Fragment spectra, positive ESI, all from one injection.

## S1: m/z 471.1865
  215.070=1000 [C13H11O3+]
  291.122=876 [C16H19O5+]
  97.065=483 [C6H9O+]
  163.039=456 [C9H7O3+]
  259.096=376 [C15H15O4+]
  241.086=212 [C15H13O3+]
  273.112=207 [C16H17O4+]
  173.024=51
  147.941=47
  304.941=46
  334.085=44
  52.910=33
Assignment: Ion formula probably C22H31O11+. Elutes at 4.5 min.

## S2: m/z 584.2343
  357.133=1000 [C20H21O6+]
  167.070=375 [C9H11O3+]
  375.144=368 [C20H23O7+]
  315.123=95 [C18H19O5+]
  387.144=61 [C21H23O7+]
  211.096=58 [C11H15O4+]
  325.105=41
  327.122=39
  221.081=32
  203.070=32
  193.087=27
  191.069=23
  369.135=22
Assignment: Likely formula C27H34O13 ([M+NH4]+, ion C27H38NO13+). Elutes at 4.5 min.

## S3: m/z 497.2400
  353.149=1000 [C20H21N2O4+]
  120.081=678 [C8H10N+]
  223.108=533 [C11H15N2O3+]
  206.081=508 [C11H12NO3+]
  469.246=356 [C25H33N4O5+ (CO lost)]
  497.241=313 [C26H33N4O6+ precursor]
  370.176=274 [C20H24N3O4+]
  452.219=220 [C25H30N3O5+ (CH3NO lost)]
  219.149=217 [C13H19N2O+]
  247.144=173 [C14H19N2O2+]
  322.175=148 [C16H24N3O4+]
  451.233=139 [C25H31N4O4+ (CH2O2 lost)]
  350.171=128 [C17H24N3O5+]
  480.214=118 [C26H30N3O6+ (NH3 lost)]
  177.102=110 [C10H13N2O+]
  72.081=107 [C4H10N+]
  160.076=57 [C10H10NO+]
  333.146=57 [C17H21N2O5+]
  304.165=53 [C16H22N3O3+]
  174.128=47 [C12H16N+]
  122.072=42
  62.010=41
Assignment: Likely formula C26H32N4O6 ([M+H]+, ion C26H33N4O6+). Likely class: Carboxylic acids and derivatives. Elutes at 4.5 min.

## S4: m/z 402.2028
  159.092=1000 [C10H11N2+]
  152.107=852 [C9H14NO+]
  402.202=848 [C21H28N3O5+ precursor]
  356.197=803 [C20H26N3O3+ (CH2O2 lost)]
  188.071=749 [C11H10NO2+]
  293.165=611 [C19H21N2O+]
  170.118=575 [C9H16NO2+]
  205.097=369 [C11H13N2O2+]
  384.193=239 [C21H26N3O4+ (H2O lost)]
  339.171=156 [C20H23N2O3+ (CH5NO2 lost)]
  198.113=140 [C10H16NO3+]
  109.101=114 [C8H13+]
  338.187=90 [C20H24N3O2+ (CH2O2 + H2O lost)]
  110.097=85 [C7H12N+]
  135.080=69 [C9H11O+]
  321.158=63
  67.055=62 [C5H7+]
  310.190=48 [C19H24N3O+ (C2H4O4 lost)]
  130.066=40 [C9H8N+]
  124.112=39
  340.201=30
Assignment: Likely formula C21H27N3O5 ([M+H]+, ion C21H28N3O5+). Likely class: Carboxylic acids and derivatives. Elutes at 4.6 min.

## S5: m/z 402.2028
  159.092=1000 [C10H11N2+]
  402.202=893 [C21H28N3O5+ precursor]
  356.197=861 [C20H26N3O3+ (CH2O2 lost)]
  188.071=848 [C11H10NO2+]
  152.107=735 [C9H14NO+]
  170.117=598 [C9H16NO2+]
  293.165=548 [C19H21N2O+]
  205.097=333 [C11H13N2O2+]
  339.171=183 [C20H23N2O3+ (CH5NO2 lost)]
  384.192=166 [C21H26N3O4+ (H2O lost)]
  109.101=113 [C8H13+]
  337.308=73
  338.183=72
  309.873=66
  210.805=63
  90.027=52
Assignment: Likely formula C21H27N3O5 ([M+H]+, ion C21H28N3O5+). Likely class: Carboxylic acids and derivatives. Elutes at 4.6 min.

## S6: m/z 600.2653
  167.070=1000 [C9H11O3+]
  211.097=179 [C11H15O4+]
  193.086=174 [C11H13O3+]
  161.060=84 [C10H9O2+]
Assignment: Likely formula C28H38O13 ([M+NH4]+, ion C28H42NO13+). Elutes at 4.6 min.
Structure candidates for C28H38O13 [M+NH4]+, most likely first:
- COc1cc(C=CCO)cc(OC)c1OC(CO)Cc1cc(OC)c(OC2OC(CO)C(O)C(O)C2O)c(OC)c1 (in silico) 0.07
- COc1cc(CC(COC2OC(CO)C(O)C(O)C2O)Oc2c(OC)cc(C=CCO)cc2OC)cc(OC)c1O (in silico) 0.04
- other 0.89

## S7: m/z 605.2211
  605.221=1000 [C28H38NaO13+ precursor]
  443.168=211 [C22H28NaO8+]
  379.137=208 [C17H24NaO8+]
  232.071=100 [C11H13NaO4+•]
  395.132=86 [C17H24NaO9+]
  365.120=75 [C16H22NaO8+]
  442.158=51 [C22H27NaO8+•]
  189.053=47 [C9H10NaO3+]
  233.079=36 [C11H14NaO4+]
  425.797=29
  432.926=29
  483.280=27
  115.977=26
  587.011=25
  174.129=24
  400.290=23
  440.335=23
Assignment: Likely formula C28H38O13 ([M+Na]+, ion C28H38NaO13+). Elutes at 4.6 min.
Structure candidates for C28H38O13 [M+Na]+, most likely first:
- COc1cc(C=CCO)cc(OC)c1OC(CO)Cc1cc(OC)c(OC2OC(CO)C(O)C(O)C2O)c(OC)c1 (in silico) 0.16
- COc1cc(C=CCO)cc(OC)c1OC(C)C(O)c1cc(OC)c(OC2OC(CO)C(O)C(O)C2O)c(OC)c1 0.07
- other 0.77

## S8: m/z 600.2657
  167.070=1000 [C9H11O3+]
  193.086=227 [C11H13O3+]
  211.096=207 [C11H15O4+]
  161.060=86 [C10H9O2+]
Assignment: Likely formula C28H38O13 ([M+NH4]+, ion C28H42NO13+). Elutes at 4.6 min.
Structure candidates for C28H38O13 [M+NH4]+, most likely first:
- COc1cc(C=CCO)cc(OC)c1OC(CO)Cc1cc(OC)c(OC2OC(CO)C(O)C(O)C2O)c(OC)c1 (in silico) 0.07
- COc1cc(CC(COC2OC(CO)C(O)C(O)C2O)Oc2c(OC)cc(C=CCO)cc2OC)cc(OC)c1O (in silico) 0.04
- other 0.89

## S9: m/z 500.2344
  215.091=1000 [C10H15O5+]
  71.050=993 [C4H7O+]
  303.144=859 [C14H23O7+]
  127.039=631 [C6H7O3+]
  285.133=583
  155.070=433 [C8H11O3+]
  109.029=410 [C6H5O2+]
  197.081=289 [C10H13O4+]
  97.029=202 [C5H5O2+]
  81.034=104 [C5H5O+]
  69.034=89 [C4H5O+]
  474.993=88
  82.869=87
  123.074=66
  237.784=57
  63.001=52
Assignment: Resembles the [M+NH4]+ spectrum of Glucopyranoside, alpha-D-glucopyranosyl, 3-(2-methylpropanoate) (CC(C)C(=O)OC1C(O)C(CO)OC(OC2OC(CO)C(O)C(O)C2O)C1O, m/z 430.1919); the precursor differs by +C4H6O. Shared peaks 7, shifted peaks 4. Likely C20H34O13, observed as [M+NH4]+. The link is tentative. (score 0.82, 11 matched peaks). Elutes at 4.7 min.

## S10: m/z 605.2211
  605.220=1000 [C28H38NaO13+ precursor]
  379.135=176 [C17H24NaO8+]
  443.168=166 [C22H28NaO8+]
  395.131=85 [C17H24NaO9+]
  232.070=78 [C11H13NaO4+•]
  365.121=73 [C16H22NaO8+]
  189.053=35 [C9H10NaO3+]
  442.162=34 [C22H27NaO8+•]
  352.114=20 [C15H21NaO8+•]
  245.079=18 [C12H14NaO4+]
  413.158=16
  322.281=14
  491.780=13
  154.873=13
  170.204=12
  77.872=10
Assignment: Likely formula C28H38O13 ([M+Na]+, ion C28H38NaO13+). Elutes at 4.7 min.
Structure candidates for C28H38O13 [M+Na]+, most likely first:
- COc1cc(C=CCO)cc(OC)c1OC(CO)Cc1cc(OC)c(OC2OC(CO)C(O)C(O)C2O)c(OC)c1 (in silico) 0.16
- COc1cc(C=CCO)cc(OC)c1OC(C)C(O)c1cc(OC)c(OC2OC(CO)C(O)C(O)C2O)c(OC)c1 0.07
- other 0.77

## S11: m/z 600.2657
  167.070=1000 [C9H11O3+]
  211.096=214 [C11H15O4+]
  193.086=202 [C11H13O3+]
  161.060=88 [C10H9O2+]
Assignment: Likely formula C28H38O13 ([M+NH4]+, ion C28H42NO13+). Elutes at 4.7 min.
Structure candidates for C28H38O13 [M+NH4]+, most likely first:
- COc1cc(C=CCO)cc(OC)c1OC(CO)Cc1cc(OC)c(OC2OC(CO)C(O)C(O)C2O)c(OC)c1 (in silico) 0.07
- COc1cc(CC(COC2OC(CO)C(O)C(O)C2O)Oc2c(OC)cc(C=CCO)cc2OC)cc(OC)c1O (in silico) 0.04
- other 0.89

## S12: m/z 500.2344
  71.050=1000 [C4H7O+]
  215.092=990 [C10H15O5+]
  303.144=891 [C14H23O7+]
  285.133=621
  127.039=558 [C6H7O3+]
  155.070=422 [C8H11O3+]
  197.081=385 [C10H13O4+]
  109.028=328 [C6H5O2+]
  97.029=132 [C5H5O2+]
  69.034=75 [C4H5O+]
  158.194=75
  145.049=57 [C6H9O4+]
  239.846=53
  175.197=49
Assignment: Level 3: related to the [M+NH4]+ ion of Glucopyranoside, alpha-D-glucopyranosyl, 3-(2-methylpropanoate), CC(C)C(=O)OC1C(O)C(CO)OC(OC2OC(CO)C(O)C(O)C2O)C1O, with +C4H6O (+70.0419 Da). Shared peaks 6, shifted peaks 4. Ion C20H38NO13+, neutral C20H34O13. The scaffold is a hypothesis. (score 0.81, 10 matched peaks). Elutes at 4.7 min.

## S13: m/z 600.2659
  167.070=1000 [C9H11O3+]
  193.086=225 [C11H13O3+]
  211.096=155 [C11H15O4+]
  161.059=71
  336.405=55
  526.818=43
  440.996=37
  274.319=36
  126.845=35
  241.774=35
  116.909=32
  109.095=28
Assignment: Likely formula C28H38O13 ([M+NH4]+, ion C28H42NO13+). Elutes at 4.7 min.
Structure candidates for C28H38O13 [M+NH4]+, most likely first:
- COc1cc(C=CCO)cc(OC)c1OC(CO)Cc1cc(OC)c(OC2OC(CO)C(O)C(O)C2O)c(OC)c1 (in silico) 0.07
- COc1cc(CC(COC2OC(CO)C(O)C(O)C2O)Oc2c(OC)cc(C=CCO)cc2OC)cc(OC)c1O (in silico) 0.04
- other 0.89

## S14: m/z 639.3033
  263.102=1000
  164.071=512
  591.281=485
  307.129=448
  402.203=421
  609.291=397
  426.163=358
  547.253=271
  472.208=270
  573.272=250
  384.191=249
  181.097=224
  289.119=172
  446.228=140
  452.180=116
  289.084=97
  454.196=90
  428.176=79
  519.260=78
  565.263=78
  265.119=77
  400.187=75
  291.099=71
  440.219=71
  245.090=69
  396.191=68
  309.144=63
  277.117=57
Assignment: Unknown. Elutes at 4.7 min.

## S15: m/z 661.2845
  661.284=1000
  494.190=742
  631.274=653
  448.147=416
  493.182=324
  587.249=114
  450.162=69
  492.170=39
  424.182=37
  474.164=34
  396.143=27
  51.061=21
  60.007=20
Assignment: Unknown. Elutes at 4.8 min.

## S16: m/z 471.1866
  259.096=1000 [C15H15O4+]
  273.112=994 [C16H17O4+]
  215.070=736 [C13H11O3+]
  241.086=656 [C15H13O3+]
  97.065=183 [C6H9O+]
  163.039=180 [C9H7O3+]
  111.081=76 [C7H11O+]
  79.055=75 [C6H7+]
  410.077=61
  405.083=56
  112.089=51
  76.918=48
  59.059=43
Assignment: Ion formula probably C22H31O11+. Elutes at 4.8 min.

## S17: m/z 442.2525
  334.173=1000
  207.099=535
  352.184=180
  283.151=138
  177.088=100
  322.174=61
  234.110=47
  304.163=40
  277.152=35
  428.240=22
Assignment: Not annotated. Elutes at 4.8 min.

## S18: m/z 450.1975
  93.070=1000 [C7H9+]
  149.096=789 [C10H13O+]
  167.107=708 [C10H15O2+]
  121.101=442 [C9H13+]
  105.019=254 [C3H5O4+]
  127.039=245 [C6H7O3+]
  85.029=117 [C4H5O2+]
  145.050=116 [C6H9O4+]
  231.050=116 [C9H11O7+]
  109.029=90 [C6H5O2+]
  97.029=84 [C5H5O2+]
  90.928=42
  184.804=40
  195.113=40
  162.069=36
  145.955=36
  186.831=35
Assignment: Likely formula C19H28O11 ([M+NH4]+, ion C19H32NO11+). Elutes at 4.8 min.

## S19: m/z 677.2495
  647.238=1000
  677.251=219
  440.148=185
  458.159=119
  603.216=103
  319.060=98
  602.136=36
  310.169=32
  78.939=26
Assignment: No confident match or formula. Elutes at 4.8 min.

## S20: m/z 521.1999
  521.199=1000 [C24H34NaO11+ precursor]
  477.210=374 [C23H34NaO9+ (CO2 lost)]
  289.053=157 [C9H14NaO9+]
  435.199=109 [C21H32NaO8+ (C3H2O3 lost)]
  245.064=92 [C8H14NaO7+]
  273.146=52 [C15H22NaO3+]
  503.189=47 [C24H32NaO10+ (H2O lost)]
  459.201=39 [C23H32NaO8+ (CH2O3 lost)]
  445.297=34
  271.041=31
  267.785=30
  415.677=29
  417.187=28 [C21H30NaO7+]
  316.102=25
  338.107=25
Assignment: Likely formula C24H34O11 ([M+Na]+, ion C24H34NaO11+). Elutes at 4.9 min.

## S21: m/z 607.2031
  341.101=1000 [C19H17O6+]
  365.102=733 [C21H17O6+]
  311.091=605 [C18H15O5+]
  443.135=490 [C23H23O9+]
  425.122=459 [C23H21O8+]
  452.181=280
  407.112=257
  395.115=255 [C22H19O7+]
  305.113=176
  461.146=138
  589.266=123
  85.029=117 [C4H5O2+]
  71.050=116 [C4H7O+]
  426.203=93
  351.123=91 [C21H19O5+]
  366.095=90
  602.619=78
  95.914=70
  229.933=69
  143.833=67
  75.939=61
  94.886=59
  131.877=59
Assignment: C29H34O14, [M+H]+: embinin or an isomer (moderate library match). COc1ccc(-c2cc(=O)c3c(O)c(C4OC(CO)C(O)C(O)C4OC4OC(C)C(O)C(O)C4O)c(OC)cc3o2)cc1. Belongs to Phenylpropanoids and polyketides / Flavonoids. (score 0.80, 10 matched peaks). Elutes at 5.0 min.

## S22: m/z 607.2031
  341.102=1000 [C19H17O6+]
  311.091=665 [C18H15O5+]
  365.102=648 [C21H17O6+]
  425.122=506 [C23H21O8+]
  443.134=407 [C23H23O9+]
  395.113=327 [C22H19O7+]
  407.111=271
  85.029=146 [C4H5O2+]
  589.264=121
  305.112=105
  389.099=104
  351.125=101
  461.146=90
  452.185=84
  377.099=82
  71.050=69 [C4H7O+]
  482.590=65
  185.135=58
  216.124=55
  52.894=53
  56.893=44
Assignment: [M+H]+, C29H34O14, COc1ccc(-c2cc(=O)c3c(O)c(C4OC(CO)C(O)C(O)C4OC4OC(C)C(O)C(O)C4O)c(OC)cc3o2)cc1, embinin [level 2] A positional isomer or stereoisomer could give the same spectrum. Belongs to Flavonoids. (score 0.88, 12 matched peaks). Elutes at 5.0 min.

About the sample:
Species: Microgramma lycopodioides
Instrument: Orbitrap Fusion
Study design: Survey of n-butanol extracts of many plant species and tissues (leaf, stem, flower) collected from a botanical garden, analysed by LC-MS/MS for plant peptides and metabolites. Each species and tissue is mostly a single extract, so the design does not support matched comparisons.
Material: leaf
Setting: botanical garden, adult live plants
Project: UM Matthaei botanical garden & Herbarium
Keywords: Plant peptides
